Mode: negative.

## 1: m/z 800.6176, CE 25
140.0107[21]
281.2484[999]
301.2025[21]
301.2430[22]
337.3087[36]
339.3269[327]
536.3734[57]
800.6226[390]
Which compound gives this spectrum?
Head-group and chain ions give phosphatidylethanolamine: PE 18:1_22:0, C45H88NO8P, [M-H]-. Chain lengths come from the fragments; sn-positions and double-bond positions are open. Eluted at 13.3 min.
Assigned peaks: 800.6226 C45H87NO8P- (precursor); 339.3269 C22H43O2-; 281.2484 C18H33O2-

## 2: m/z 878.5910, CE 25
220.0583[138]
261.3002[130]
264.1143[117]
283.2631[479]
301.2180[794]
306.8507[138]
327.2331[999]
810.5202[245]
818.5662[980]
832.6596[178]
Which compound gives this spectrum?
Level 3: PC 18:0_22:6 | C48H84NO8P | [M+HCOO]-. Eluted at 13.3 min.
Assigned peaks: 810.5202 C48H75O8P-•; 327.2331 C22H31O2-; 301.2180 C20H29O2-; 283.2631 C18H35O2-; 264.1143 C18H16O2-•; 220.0583 C4H15NO7P-

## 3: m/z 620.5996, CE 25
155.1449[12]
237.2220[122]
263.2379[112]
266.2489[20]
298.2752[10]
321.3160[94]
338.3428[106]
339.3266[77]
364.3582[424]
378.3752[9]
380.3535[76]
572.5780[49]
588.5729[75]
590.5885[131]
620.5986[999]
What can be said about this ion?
[M-H]- of C40H79NO3. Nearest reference: Cer 40:1;O2; the fit is partial. Only the total of carbons and double bonds is known. (ceramide). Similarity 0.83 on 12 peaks. Eluted at 13.4 min.
Assigned peaks: 620.5986 C40H78NO3- (precursor); 590.5885 C39H76NO2- (CH2O lost); 588.5729 C39H74NO2- (CH4O lost); 572.5780 C39H74NO- (CH4O2 lost); 380.3535 C24H46NO2-; 364.3582 C24H46NO-; 339.3266 C22H43O2-; 338.3428 C22H44NO-; 321.3160 C22H41O-; 298.2752 C18H36NO2-; 263.2379 C18H31O-; 237.2220 C16H29O-

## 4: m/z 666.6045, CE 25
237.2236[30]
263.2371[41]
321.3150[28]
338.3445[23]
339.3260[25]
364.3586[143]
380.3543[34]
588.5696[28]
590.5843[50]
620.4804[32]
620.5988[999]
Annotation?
Ion formula C41H80NO5-; adduct and structure open. Likely class: Sphingolipids. Eluted at 13.4 min.
Assigned peaks: 620.5988 C40H78NO3- (CH2O2 lost); 364.3586 C24H46NO-; 263.2371 C18H31O-

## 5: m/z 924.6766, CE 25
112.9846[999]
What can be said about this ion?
Ion formula C50H95NNaO12-; adduct and structure open. Another ion of the same compound would help confirm this. Eluted at 13.4 min.
Assigned peaks: 112.9846 C2H2NaO4-

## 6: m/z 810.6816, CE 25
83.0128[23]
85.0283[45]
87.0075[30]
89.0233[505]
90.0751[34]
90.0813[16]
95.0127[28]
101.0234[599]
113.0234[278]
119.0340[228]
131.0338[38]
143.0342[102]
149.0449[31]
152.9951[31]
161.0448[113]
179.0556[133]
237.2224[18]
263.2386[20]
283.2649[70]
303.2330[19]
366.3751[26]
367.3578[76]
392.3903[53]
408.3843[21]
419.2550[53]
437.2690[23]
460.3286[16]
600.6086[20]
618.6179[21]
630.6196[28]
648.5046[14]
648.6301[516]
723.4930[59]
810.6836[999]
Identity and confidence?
[M-H]- of HexCer 42:1;O2, C48H93NO8. Eluted at 13.4 min.
Assigned peaks: 810.6836 C48H92NO8- (precursor); 648.6301 C42H82NO3-; 630.6196 C42H80NO2-; 392.3903 C26H50NO-; 367.3578 C24H47O2-; 283.2649 C18H35O2-; 179.0556 C6H11O6-; 161.0448 C6H9O5-; 149.0449 C5H9O5-; 143.0342 C6H7O4-; 119.0340 C4H7O4-; 113.0234 C5H5O3-; 101.0234 C4H5O3-

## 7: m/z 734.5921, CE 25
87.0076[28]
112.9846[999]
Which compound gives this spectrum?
Ion formula C42H81NNaO7-; adduct and structure open. Another ion of the same compound would help confirm this. Eluted at 13.4 min.
Assigned peaks: 112.9846 C2H2NaO4-

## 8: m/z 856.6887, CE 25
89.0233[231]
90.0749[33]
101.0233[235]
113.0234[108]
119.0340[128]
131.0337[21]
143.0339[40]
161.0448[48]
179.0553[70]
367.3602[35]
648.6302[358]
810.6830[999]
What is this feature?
Ion formula C49H94NO10-; adduct and structure open. Eluted at 13.4 min.
Assigned peaks: 810.6830 C48H92NO8- (CH2O2 lost); 648.6302 C42H82NO3-; 179.0553 C6H11O6-; 161.0448 C6H9O5-; 143.0339 C6H7O4-; 119.0340 C4H7O4-; 113.0234 C5H5O3-; 101.0233 C4H5O3-

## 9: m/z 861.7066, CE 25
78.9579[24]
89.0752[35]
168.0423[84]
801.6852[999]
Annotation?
[M+HCOO]- of SM 42:0;O2, C47H97N2O6P. Eluted at 13.4 min.
Assigned peaks: 801.6852 C46H94N2O6P- (C2H4O2 lost); 168.0423 C4H11NO4P-

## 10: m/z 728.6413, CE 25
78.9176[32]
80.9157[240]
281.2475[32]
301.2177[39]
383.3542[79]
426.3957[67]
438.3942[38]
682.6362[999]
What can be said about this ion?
Ion formula C43H86NO7-; adduct and structure open. Likely class: Sphingolipids. Eluted at 13.4 min.
Assigned peaks: 682.6362 C42H84NO5- (CH2O2 lost); 426.3957 C26H52NO3-

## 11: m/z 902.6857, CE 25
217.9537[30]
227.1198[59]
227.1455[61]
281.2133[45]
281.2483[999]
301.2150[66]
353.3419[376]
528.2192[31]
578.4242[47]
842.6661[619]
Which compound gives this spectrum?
phosphatidylcholine; PC 18:1_23:0; C49H96NO8P; [M+HCOO]-. Eluted at 13.5 min.
Assigned peaks: 842.6661 C48H93NO8P- (C2H4O2 lost); 353.3419 C23H45O2-; 281.2483 C18H33O2-

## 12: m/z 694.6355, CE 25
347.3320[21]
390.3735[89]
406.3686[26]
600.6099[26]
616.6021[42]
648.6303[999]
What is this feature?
Ion formula C43H84NO5-; adduct and structure open. Likely class: Sphingolipids. Eluted at 13.7 min.
Assigned peaks: 648.6303 C42H82NO3- (CH2O2 lost); 616.6021 C41H78NO2- (C2H6O3 lost); 390.3735 C26H48NO-

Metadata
Species: Mus musculus
Mass spectrometer: Thermo Q Exactive Plus Orbitrap
Genotype: wild type
Material: liver
Time: 3 h NAC
Method: negative mode, reversed phase C18
Treatment: 24 h fasting then N-acetylcysteine
Run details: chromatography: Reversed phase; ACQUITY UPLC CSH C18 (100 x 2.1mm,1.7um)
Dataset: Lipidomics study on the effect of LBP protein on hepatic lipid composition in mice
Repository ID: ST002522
